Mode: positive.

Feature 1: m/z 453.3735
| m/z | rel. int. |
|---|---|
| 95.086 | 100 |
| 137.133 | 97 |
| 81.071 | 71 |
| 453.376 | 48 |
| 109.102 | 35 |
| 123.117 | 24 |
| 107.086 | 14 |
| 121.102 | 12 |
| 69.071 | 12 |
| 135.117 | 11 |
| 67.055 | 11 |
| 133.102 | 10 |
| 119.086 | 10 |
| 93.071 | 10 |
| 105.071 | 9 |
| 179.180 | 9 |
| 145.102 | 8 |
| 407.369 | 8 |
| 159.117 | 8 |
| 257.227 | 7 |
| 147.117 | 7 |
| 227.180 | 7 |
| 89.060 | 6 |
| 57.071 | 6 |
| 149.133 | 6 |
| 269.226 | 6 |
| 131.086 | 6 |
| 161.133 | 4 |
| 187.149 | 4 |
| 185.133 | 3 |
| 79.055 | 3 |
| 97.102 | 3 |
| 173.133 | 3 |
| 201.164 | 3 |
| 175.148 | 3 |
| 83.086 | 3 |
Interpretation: The ion is C31H49O2+. Estimated probability 1.00. Retention 6.6 min.
Peak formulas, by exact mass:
453.376 = C31H49O2+ (precursor)
407.369 = C30H47+ (CH2O2 lost)
269.226 = C20H29+ (C11H20O2 lost)
257.227 = C19H29+ (C12H20O2 lost)
227.180 = C17H23+
179.180 = C13H23+
159.117 = C12H15+
149.133 = C11H17+
147.117 = C11H15+
145.102 = C11H13+
137.133 = C10H17+
135.117 = C10H15+
133.102 = C10H13+
131.086 = C10H11+
123.117 = C9H15+
119.086 = C9H11+
109.102 = C8H13+
107.086 = C8H11+
105.071 = C8H9+
95.086 = C7H11+
93.071 = C7H9+
81.071 = C6H9+
69.071 = C5H9+
67.055 = C5H7+
57.071 = C4H9+

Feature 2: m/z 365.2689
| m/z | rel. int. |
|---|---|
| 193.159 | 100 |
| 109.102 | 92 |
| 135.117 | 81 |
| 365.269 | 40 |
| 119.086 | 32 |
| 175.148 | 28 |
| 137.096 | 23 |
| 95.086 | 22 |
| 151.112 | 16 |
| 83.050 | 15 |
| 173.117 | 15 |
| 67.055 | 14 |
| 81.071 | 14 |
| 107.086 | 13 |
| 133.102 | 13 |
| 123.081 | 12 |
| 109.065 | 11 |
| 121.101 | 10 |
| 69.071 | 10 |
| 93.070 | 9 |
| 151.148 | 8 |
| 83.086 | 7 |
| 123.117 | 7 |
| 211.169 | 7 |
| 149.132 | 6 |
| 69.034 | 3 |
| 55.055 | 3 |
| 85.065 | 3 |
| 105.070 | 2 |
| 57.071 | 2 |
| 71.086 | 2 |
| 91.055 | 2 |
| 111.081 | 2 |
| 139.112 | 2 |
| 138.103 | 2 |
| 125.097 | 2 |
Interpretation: The ion is C22H37O4+. Estimated probability 0.95. Retention 6.5 min.
Peak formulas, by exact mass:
365.269 = C22H37O4+ (precursor)
211.169 = C13H23O2+ (C9H14O2 lost)
193.159 = C13H21O+ (C9H16O3 lost)
175.148 = C13H19+ (C9H18O4 lost)
173.117 = C9H17O3+ (C13H20O lost)
151.148 = C11H19+
151.112 = C10H15O+
149.132 = C11H17+
137.096 = C9H13O+
135.117 = C10H15+
133.102 = C10H13+
123.117 = C9H15+
123.081 = C8H11O+
119.086 = C9H11+
109.102 = C8H13+
109.065 = C7H9O+
107.086 = C8H11+
95.086 = C7H11+
93.070 = C7H9+
83.086 = C6H11+
83.050 = C5H7O+
81.071 = C6H9+
69.071 = C5H9+
67.055 = C5H7+

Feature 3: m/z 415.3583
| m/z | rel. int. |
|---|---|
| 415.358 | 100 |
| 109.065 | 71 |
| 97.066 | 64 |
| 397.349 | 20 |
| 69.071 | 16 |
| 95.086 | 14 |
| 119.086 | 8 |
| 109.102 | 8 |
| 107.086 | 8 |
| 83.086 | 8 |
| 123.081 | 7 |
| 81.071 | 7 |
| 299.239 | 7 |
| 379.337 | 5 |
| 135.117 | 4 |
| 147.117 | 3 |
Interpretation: The ion is C28H47O2+. Likely class: Steroids and steroid derivatives. Estimated probability 1.00. Retention 6.2 min.
Peak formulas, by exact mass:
415.358 = C28H47O2+ (precursor)
397.349 = C28H45O+ (H2O lost)
379.337 = C28H43+ (2 H2O lost)
299.239 = C21H31O+ (C7H16O lost)
147.117 = C11H15+
135.117 = C10H15+
123.081 = C8H11O+
119.086 = C9H11+
109.102 = C8H13+
109.065 = C7H9O+
107.086 = C8H11+
97.066 = C6H9O+
95.086 = C7H11+
83.086 = C6H11+
81.071 = C6H9+
69.071 = C5H9+

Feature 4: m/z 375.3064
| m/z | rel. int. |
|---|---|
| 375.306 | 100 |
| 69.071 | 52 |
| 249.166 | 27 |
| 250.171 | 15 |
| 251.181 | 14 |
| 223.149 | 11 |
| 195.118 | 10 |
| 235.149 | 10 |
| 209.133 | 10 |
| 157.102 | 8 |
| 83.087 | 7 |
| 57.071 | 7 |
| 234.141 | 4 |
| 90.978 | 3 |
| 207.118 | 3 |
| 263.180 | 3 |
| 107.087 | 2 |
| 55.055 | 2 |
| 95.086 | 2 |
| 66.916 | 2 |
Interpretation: The ion is C28H39+. Estimated probability 1.00. Retention 6.6 min.
Peak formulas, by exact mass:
375.306 = C28H39+ (precursor)
263.180 = C20H23+ (C8H16 lost)
251.181 = C19H23+ (C9H16 lost)
250.171 = C19H22+•
249.166 = C19H21+ (C9H18 lost)
235.149 = C18H19+ (C10H20 lost)
223.149 = C17H19+ (C11H20 lost)
209.133 = C16H17+ (C12H22 lost)
207.118 = C16H15+ (C12H24 lost)
195.118 = C15H15+ (C13H24 lost)
157.102 = C12H13+
107.087 = C8H11+
83.087 = C6H11+
69.071 = C5H9+
57.071 = C4H9+
55.055 = C4H7+

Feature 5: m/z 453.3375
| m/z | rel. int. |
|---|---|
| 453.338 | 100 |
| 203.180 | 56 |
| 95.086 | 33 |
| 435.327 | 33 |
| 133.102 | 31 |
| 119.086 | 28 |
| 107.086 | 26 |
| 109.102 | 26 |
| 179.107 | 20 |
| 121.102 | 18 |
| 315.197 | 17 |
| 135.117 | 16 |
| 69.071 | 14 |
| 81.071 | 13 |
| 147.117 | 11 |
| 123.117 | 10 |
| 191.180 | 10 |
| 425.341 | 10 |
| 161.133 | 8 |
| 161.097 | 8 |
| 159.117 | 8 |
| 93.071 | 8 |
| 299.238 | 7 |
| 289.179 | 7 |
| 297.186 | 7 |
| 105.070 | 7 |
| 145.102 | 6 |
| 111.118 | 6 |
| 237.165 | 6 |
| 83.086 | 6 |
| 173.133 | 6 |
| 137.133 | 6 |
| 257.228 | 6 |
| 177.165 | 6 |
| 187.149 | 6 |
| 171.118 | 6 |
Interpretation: Level 3: related to the [M+H-H2O]+ ion of Katonic acid, CC1(C(=O)O)CCC2(C)CCC3(C)C(=CCC4C5(C)CCC(O)C(C)(C)C5CCC43C)C2C1, with +O -H2 (+13.9793 Da). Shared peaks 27, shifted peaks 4. That gives C30H45O3+. The link is tentative. Retention 6.4 min.
Peak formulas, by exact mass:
453.338 = C30H45O3+ (precursor)
315.197 = C20H27O3+ (C10H18 lost)
203.180 = C15H23+
191.180 = C14H23+
187.149 = C14H19+
177.165 = C13H21+
173.133 = C13H17+
161.133 = C12H17+
161.097 = C11H13O+
159.117 = C12H15+
147.117 = C11H15+
145.102 = C11H13+
137.133 = C10H17+
135.117 = C10H15+
133.102 = C10H13+
123.117 = C9H15+
119.086 = C9H11+
109.102 = C8H13+
107.086 = C8H11+
105.070 = C8H9+
95.086 = C7H11+
93.071 = C7H9+
83.086 = C6H11+
81.071 = C6H9+
69.071 = C5H9+

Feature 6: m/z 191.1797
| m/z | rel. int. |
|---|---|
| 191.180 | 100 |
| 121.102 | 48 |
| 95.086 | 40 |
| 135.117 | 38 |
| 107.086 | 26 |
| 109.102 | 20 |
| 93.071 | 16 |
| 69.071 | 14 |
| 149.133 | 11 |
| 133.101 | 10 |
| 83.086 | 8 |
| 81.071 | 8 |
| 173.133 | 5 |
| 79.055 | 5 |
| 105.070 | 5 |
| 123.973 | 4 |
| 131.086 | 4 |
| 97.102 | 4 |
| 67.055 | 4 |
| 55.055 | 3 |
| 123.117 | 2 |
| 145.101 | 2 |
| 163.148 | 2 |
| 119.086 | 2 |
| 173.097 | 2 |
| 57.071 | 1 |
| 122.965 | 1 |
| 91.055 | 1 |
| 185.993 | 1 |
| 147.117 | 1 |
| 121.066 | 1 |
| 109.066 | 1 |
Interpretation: The ion is C14H23+. Estimated probability 1.00. Retention 5.9 min.
Peak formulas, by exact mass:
191.180 = C14H23+ (precursor)
149.133 = C11H17+ (C3H6 lost)
135.117 = C10H15+ (C4H8 lost)
133.101 = C10H13+ (C4H10 lost)
123.117 = C9H15+ (C5H8 lost)
109.102 = C8H13+ (C6H10 lost)
107.086 = C8H11+ (C6H12 lost)
105.070 = C8H9+ (C6H14 lost)
97.102 = C7H13+ (C7H10 lost)
95.086 = C7H11+ (C7H12 lost)
93.071 = C7H9+ (C7H14 lost)
83.086 = C6H11+ (C8H12 lost)
81.071 = C6H9+ (C8H14 lost)
79.055 = C6H7+ (C8H16 lost)
69.071 = C5H9+ (C9H14 lost)
67.055 = C5H7+ (C9H16 lost)
55.055 = C4H7+ (C10H16 lost)

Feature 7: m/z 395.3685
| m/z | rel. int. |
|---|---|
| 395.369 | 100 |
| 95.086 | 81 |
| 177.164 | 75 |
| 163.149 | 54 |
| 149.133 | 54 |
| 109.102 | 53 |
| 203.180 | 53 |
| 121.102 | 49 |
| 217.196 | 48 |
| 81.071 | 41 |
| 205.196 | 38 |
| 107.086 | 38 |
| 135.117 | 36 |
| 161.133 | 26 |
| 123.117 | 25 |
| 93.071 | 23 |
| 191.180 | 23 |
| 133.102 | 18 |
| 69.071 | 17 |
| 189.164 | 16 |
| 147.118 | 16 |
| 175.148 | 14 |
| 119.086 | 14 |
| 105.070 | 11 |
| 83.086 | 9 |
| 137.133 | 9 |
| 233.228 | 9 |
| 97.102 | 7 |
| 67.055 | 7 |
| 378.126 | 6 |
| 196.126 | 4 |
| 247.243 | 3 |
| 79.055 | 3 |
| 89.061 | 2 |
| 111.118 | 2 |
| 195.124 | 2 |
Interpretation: The ion is C29H47+. Estimated probability 0.99. Retention 5.9 min.
Peak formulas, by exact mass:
395.369 = C29H47+ (precursor)
233.228 = C17H29+ (C12H18 lost)
217.196 = C16H25+ (C13H22 lost)
205.196 = C15H25+ (C14H22 lost)
203.180 = C15H23+ (C14H24 lost)
191.180 = C14H23+
189.164 = C14H21+
177.164 = C13H21+
175.148 = C13H19+
163.149 = C12H19+
161.133 = C12H17+
149.133 = C11H17+
147.118 = C11H15+
137.133 = C10H17+
135.117 = C10H15+
133.102 = C10H13+
123.117 = C9H15+
119.086 = C9H11+
109.102 = C8H13+
107.086 = C8H11+
105.070 = C8H9+
97.102 = C7H13+
95.086 = C7H11+
93.071 = C7H9+
83.086 = C6H11+
81.071 = C6H9+
69.071 = C5H9+
67.055 = C5H7+

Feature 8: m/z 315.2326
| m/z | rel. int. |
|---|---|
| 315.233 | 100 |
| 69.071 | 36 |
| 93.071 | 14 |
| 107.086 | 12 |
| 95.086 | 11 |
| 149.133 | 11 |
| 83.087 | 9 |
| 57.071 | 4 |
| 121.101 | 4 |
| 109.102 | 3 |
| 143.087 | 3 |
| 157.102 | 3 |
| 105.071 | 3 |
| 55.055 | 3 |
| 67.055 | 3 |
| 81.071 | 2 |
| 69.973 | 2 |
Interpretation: The ion is C21H31O2+. Estimated probability 1.00. Retention 6.3 min.
Peak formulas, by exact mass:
315.233 = C21H31O2+ (precursor)
157.102 = C12H13+ (C9H18O2 lost)
149.133 = C11H17+ (C10H14O2 lost)
143.087 = C11H11+ (C10H20O2 lost)
109.102 = C8H13+
107.086 = C8H11+
105.071 = C8H9+
95.086 = C7H11+
93.071 = C7H9+
83.087 = C6H11+
81.071 = C6H9+
69.071 = C5H9+
67.055 = C5H7+
57.071 = C4H9+
55.055 = C4H7+

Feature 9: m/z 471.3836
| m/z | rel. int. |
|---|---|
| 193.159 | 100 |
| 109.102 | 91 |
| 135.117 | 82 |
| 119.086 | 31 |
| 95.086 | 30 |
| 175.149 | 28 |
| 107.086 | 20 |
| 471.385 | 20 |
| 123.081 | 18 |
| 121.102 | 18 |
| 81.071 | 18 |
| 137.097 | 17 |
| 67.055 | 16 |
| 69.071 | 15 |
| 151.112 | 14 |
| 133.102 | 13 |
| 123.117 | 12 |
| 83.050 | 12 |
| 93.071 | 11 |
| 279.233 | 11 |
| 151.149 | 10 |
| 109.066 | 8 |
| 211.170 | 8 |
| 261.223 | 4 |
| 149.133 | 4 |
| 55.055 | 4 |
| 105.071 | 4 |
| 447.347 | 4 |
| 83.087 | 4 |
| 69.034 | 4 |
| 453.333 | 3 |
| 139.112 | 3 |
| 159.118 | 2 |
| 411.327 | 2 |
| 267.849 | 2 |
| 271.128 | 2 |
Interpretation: Tentative composition C31H51O3+. Estimated probability 0.53. Retention 6.2 min.
Peak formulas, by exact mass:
471.385 = C31H51O3+ (precursor)
279.233 = C18H31O2+ (C13H20O lost)
261.223 = C18H29O+
211.170 = C13H23O2+
193.159 = C13H21O+
175.149 = C13H19+
151.149 = C11H19+
151.112 = C10H15O+
149.133 = C11H17+
137.097 = C9H13O+
135.117 = C10H15+
133.102 = C10H13+
123.117 = C9H15+
123.081 = C8H11O+
119.086 = C9H11+
109.102 = C8H13+
109.066 = C7H9O+
107.086 = C8H11+
105.071 = C8H9+
95.086 = C7H11+
93.071 = C7H9+
83.050 = C5H7O+
81.071 = C6H9+
69.071 = C5H9+
67.055 = C5H7+
55.055 = C4H7+

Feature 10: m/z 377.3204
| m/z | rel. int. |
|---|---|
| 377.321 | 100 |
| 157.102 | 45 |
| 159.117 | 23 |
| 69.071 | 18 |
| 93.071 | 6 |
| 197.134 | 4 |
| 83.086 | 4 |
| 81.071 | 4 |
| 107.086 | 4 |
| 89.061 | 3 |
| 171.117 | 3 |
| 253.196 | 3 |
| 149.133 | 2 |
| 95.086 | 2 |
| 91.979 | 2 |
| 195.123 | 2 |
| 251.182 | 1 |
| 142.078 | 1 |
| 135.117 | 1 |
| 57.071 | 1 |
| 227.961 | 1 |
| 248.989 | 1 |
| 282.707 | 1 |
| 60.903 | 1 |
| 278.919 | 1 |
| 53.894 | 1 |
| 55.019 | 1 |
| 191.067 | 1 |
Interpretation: The ion is C28H41+. Estimated probability 0.99. Retention 6.0 min.
Peak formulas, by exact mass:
377.321 = C28H41+ (precursor)
253.196 = C19H25+ (C9H16 lost)
197.134 = C15H17+ (C13H24 lost)
171.117 = C13H15+
159.117 = C12H15+
157.102 = C12H13+
149.133 = C11H17+
107.086 = C8H11+
95.086 = C7H11+
93.071 = C7H9+
83.086 = C6H11+
81.071 = C6H9+
69.071 = C5H9+
Candidates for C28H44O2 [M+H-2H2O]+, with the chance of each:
CC1=C(C=CC2=CCCC3(C)C2CCC3C(C)C=CC(C)C(C)C)CC(O)CC1O, p=6%
CC(C)C(C)C=CC(C)C1CCC2C3=C(CCC21C)C1(C)CCC(O)CC1(O)C=C3 (in silico), p=5%
something else, p=89%

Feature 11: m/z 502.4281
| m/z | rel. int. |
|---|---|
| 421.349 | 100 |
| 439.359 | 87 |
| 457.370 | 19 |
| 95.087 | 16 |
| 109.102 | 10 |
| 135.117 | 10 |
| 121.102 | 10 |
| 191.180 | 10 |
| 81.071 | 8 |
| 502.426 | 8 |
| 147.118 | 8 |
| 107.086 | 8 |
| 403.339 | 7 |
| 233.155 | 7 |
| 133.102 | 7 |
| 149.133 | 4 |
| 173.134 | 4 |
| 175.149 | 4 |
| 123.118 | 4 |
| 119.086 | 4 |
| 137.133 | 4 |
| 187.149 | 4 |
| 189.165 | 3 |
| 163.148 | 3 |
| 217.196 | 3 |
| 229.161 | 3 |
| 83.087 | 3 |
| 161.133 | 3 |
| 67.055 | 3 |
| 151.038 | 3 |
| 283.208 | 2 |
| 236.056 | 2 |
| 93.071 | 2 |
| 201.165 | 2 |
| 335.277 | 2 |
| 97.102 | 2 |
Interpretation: The ion is C32H56NO3+. Estimated probability 1.00. Retention 6.6 min.
Peak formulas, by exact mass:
502.426 = C32H56NO3+ (precursor)
457.370 = C30H49O3+ (C2H7N lost)
439.359 = C30H47O2+ (C2H9NO lost)
421.349 = C30H45O+ (C2H11NO2 lost)
403.339 = C30H43+ (C2H13NO3 lost)
233.155 = C15H21O2+
191.180 = C14H23+
173.134 = C13H17+
149.133 = C11H17+
147.118 = C11H15+
135.117 = C10H15+
133.102 = C10H13+
109.102 = C8H13+
107.086 = C8H11+
95.087 = C7H11+
81.071 = C6H9+

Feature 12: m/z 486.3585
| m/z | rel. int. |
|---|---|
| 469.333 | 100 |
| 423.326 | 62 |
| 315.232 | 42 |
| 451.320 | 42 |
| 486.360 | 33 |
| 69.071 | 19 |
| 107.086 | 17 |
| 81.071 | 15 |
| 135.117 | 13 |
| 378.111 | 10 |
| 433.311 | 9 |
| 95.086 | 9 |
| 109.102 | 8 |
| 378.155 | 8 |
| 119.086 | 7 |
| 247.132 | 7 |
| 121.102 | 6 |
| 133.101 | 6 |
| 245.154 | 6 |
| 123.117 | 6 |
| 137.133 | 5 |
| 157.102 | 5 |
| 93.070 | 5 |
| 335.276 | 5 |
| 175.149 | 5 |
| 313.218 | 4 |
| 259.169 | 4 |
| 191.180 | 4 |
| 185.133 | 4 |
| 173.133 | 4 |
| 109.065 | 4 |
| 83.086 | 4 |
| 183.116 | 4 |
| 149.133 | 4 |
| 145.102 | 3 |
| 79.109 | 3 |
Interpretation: The ion is C30H48NO4+. Estimated probability 1.00. Retention 6.3 min.
Peak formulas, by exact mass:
486.360 = C30H48NO4+ (precursor)
469.333 = C30H45O4+ (NH3 lost)
433.311 = C30H41O2+ (2 H2O + NH3 lost)
423.326 = C29H43O2+ (CH5NO2 lost)
335.276 = C25H35+ (C5H13NO4 lost)
315.232 = C21H31O2+ (C9H17NO2 lost)
313.218 = C21H29O2+ (C9H19NO2 lost)
259.169 = C17H23O2+
245.154 = C16H21O2+
191.180 = C14H23+
185.133 = C14H17+
175.149 = C13H19+
173.133 = C13H17+
157.102 = C12H13+
137.133 = C10H17+
135.117 = C10H15+
133.101 = C10H13+
123.117 = C9H15+
119.086 = C9H11+
109.102 = C8H13+
107.086 = C8H11+
95.086 = C7H11+
93.070 = C7H9+
81.071 = C6H9+
69.071 = C5H9+

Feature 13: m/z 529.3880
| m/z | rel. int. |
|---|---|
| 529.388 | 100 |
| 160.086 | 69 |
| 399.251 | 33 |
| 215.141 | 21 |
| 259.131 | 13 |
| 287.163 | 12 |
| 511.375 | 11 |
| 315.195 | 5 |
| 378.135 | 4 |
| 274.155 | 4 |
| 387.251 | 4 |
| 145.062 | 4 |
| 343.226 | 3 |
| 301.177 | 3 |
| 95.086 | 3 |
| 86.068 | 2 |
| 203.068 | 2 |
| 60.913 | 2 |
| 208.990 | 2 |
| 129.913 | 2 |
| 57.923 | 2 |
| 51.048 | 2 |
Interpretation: Unknown. Retention 6.5 min.

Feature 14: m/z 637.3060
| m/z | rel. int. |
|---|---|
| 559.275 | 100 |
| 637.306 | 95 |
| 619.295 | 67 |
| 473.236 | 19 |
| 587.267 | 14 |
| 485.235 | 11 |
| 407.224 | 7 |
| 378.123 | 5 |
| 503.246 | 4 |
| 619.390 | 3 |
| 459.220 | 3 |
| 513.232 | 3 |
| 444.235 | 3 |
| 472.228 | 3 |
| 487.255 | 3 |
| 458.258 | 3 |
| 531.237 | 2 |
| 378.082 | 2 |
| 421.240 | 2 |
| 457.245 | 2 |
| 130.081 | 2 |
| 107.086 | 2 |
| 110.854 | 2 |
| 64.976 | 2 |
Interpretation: C37H41N4O6+; most likely C37H40N4O6 as [M+H]+. No structure assigned. Estimated probability 0.96. Retention 6.7 min.
Peak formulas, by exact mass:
637.306 = C37H41N4O6+ (precursor)
619.295 = C37H39N4O5+ (H2O lost)
587.267 = C36H35N4O4+ (CH6O2 lost)
559.275 = C35H35N4O3+ (C2H6O3 lost)

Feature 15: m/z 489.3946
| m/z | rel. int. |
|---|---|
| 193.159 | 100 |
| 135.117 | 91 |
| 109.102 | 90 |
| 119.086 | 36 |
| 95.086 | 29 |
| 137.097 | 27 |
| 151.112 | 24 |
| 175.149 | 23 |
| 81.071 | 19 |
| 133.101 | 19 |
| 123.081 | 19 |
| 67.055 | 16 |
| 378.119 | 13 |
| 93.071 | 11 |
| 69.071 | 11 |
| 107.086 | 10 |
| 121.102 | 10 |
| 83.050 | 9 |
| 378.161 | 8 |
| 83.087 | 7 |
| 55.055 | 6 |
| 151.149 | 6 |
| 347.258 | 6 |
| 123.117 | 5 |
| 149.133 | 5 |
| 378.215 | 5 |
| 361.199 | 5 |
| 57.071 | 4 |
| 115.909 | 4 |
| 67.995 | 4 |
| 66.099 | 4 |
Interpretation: The ion is C31H53O4+. This ion alone may not settle the call. Estimated probability 0.92. Retention 6.5 min.
Peak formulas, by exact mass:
347.258 = C22H35O3+ (C9H18O lost)
193.159 = C13H21O+
175.149 = C13H19+
151.149 = C11H19+
151.112 = C10H15O+
149.133 = C11H17+
137.097 = C9H13O+
135.117 = C10H15+
133.101 = C10H13+
123.117 = C9H15+
123.081 = C8H11O+
119.086 = C9H11+
109.102 = C8H13+
107.086 = C8H11+
95.086 = C7H11+
93.071 = C7H9+
83.087 = C6H11+
83.050 = C5H7O+
81.071 = C6H9+
69.071 = C5H9+
67.055 = C5H7+
57.071 = C4H9+
55.055 = C4H7+

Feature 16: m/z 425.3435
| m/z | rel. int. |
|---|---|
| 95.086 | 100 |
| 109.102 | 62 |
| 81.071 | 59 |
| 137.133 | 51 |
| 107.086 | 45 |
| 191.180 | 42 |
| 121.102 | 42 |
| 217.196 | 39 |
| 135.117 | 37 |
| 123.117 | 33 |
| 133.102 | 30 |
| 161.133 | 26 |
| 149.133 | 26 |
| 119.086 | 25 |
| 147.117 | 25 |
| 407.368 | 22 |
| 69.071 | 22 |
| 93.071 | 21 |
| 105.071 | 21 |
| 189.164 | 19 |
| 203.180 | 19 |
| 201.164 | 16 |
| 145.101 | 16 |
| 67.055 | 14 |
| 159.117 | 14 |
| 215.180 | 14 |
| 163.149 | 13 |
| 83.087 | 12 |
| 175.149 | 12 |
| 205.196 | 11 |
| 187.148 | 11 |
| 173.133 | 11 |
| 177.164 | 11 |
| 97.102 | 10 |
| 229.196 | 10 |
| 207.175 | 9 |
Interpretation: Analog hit: Katonic acid methyl ester | COC(=O)C1(C)CCC2(C)CCC3(C)C(=CCC4C5(C)CCC(O)C(C)(C)C5CCC43C)C2C1 | [M+H-H2O]+ | delta -28.0313 | -C2H4. 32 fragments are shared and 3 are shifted. That gives C29H45O2+. The formula is firmer than the structure. Retention 6.3 min.
Peak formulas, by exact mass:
217.196 = C16H25+
215.180 = C16H23+
205.196 = C15H25+
203.180 = C15H23+
201.164 = C15H21+
191.180 = C14H23+
189.164 = C14H21+
187.148 = C14H19+
177.164 = C13H21+
175.149 = C13H19+
173.133 = C13H17+
163.149 = C12H19+
161.133 = C12H17+
159.117 = C12H15+
149.133 = C11H17+
147.117 = C11H15+
145.101 = C11H13+
137.133 = C10H17+
135.117 = C10H15+
133.102 = C10H13+
123.117 = C9H15+
119.086 = C9H11+
109.102 = C8H13+
107.086 = C8H11+
105.071 = C8H9+
97.102 = C7H13+
95.086 = C7H11+
93.071 = C7H9+
83.087 = C6H11+
81.071 = C6H9+
69.071 = C5H9+
67.055 = C5H7+

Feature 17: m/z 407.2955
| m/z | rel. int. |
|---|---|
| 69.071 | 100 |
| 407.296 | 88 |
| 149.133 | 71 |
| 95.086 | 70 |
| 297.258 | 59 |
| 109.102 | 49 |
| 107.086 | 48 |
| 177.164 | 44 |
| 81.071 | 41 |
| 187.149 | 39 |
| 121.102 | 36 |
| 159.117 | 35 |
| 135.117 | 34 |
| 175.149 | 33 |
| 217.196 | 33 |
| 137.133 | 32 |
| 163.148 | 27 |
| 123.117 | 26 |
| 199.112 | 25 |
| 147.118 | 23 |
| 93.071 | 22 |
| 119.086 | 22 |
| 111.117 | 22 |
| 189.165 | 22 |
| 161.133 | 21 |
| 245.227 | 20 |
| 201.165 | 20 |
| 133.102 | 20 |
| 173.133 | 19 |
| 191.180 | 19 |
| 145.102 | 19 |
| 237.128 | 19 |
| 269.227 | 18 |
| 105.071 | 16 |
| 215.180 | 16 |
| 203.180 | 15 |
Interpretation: Tentative composition C28H39O2+. Estimated probability 0.69. Retention 5.9 min.
Peak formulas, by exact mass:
407.296 = C28H39O2+ (precursor)
297.258 = C22H33+ (C6H6O2 lost)
269.227 = C20H29+ (C8H10O2 lost)
245.227 = C18H29+ (C10H10O2 lost)
237.128 = C17H17O+ (C11H22O lost)
217.196 = C16H25+ (C12H14O2 lost)
215.180 = C16H23+ (C12H16O2 lost)
203.180 = C15H23+
201.165 = C15H21+
199.112 = C14H15O+
191.180 = C14H23+
189.165 = C14H21+
187.149 = C14H19+
177.164 = C13H21+
175.149 = C13H19+
173.133 = C13H17+
163.148 = C12H19+
161.133 = C12H17+
159.117 = C12H15+
149.133 = C11H17+
147.118 = C11H15+
145.102 = C11H13+
137.133 = C10H17+
135.117 = C10H15+
133.102 = C10H13+
123.117 = C9H15+
119.086 = C9H11+
111.117 = C8H15+
109.102 = C8H13+
107.086 = C8H11+
105.071 = C8H9+
95.086 = C7H11+
93.071 = C7H9+
81.071 = C6H9+
69.071 = C5H9+

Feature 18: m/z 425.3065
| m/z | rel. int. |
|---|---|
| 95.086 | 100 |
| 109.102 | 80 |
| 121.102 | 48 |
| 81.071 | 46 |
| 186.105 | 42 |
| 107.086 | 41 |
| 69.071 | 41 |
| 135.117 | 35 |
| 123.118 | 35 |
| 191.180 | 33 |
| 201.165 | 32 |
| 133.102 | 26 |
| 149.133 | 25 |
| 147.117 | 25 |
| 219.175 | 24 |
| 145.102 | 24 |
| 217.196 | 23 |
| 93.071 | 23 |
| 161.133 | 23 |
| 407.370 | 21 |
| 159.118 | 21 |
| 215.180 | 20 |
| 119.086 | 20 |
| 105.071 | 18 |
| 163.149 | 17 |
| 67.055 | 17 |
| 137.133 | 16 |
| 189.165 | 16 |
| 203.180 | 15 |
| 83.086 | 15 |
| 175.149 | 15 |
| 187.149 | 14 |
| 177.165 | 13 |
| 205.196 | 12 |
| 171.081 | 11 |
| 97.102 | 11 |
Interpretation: The ion is C28H41O3+. Estimated probability 0.97. Retention 6.3 min.
Peak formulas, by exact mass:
219.175 = C15H23O+
217.196 = C16H25+
215.180 = C16H23+
205.196 = C15H25+
203.180 = C15H23+
201.165 = C15H21+
191.180 = C14H23+
189.165 = C14H21+
187.149 = C14H19+
186.105 = C13H14O+•
177.165 = C13H21+
175.149 = C13H19+
171.081 = C12H11O+
163.149 = C12H19+
161.133 = C12H17+
159.118 = C12H15+
149.133 = C11H17+
147.117 = C11H15+
145.102 = C11H13+
137.133 = C10H17+
135.117 = C10H15+
133.102 = C10H13+
123.118 = C9H15+
119.086 = C9H11+
109.102 = C8H13+
107.086 = C8H11+
105.071 = C8H9+
97.102 = C7H13+
95.086 = C7H11+
93.071 = C7H9+
83.086 = C6H11+
81.071 = C6H9+
69.071 = C5H9+
67.055 = C5H7+

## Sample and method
Source: Bruguiera cylindrica
Acquired on: Q Exactive
Extract: ethyl acetate (100%)
Method: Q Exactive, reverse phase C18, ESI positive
Material: leaves
Dataset: sdiv ecometabolomics toydataset
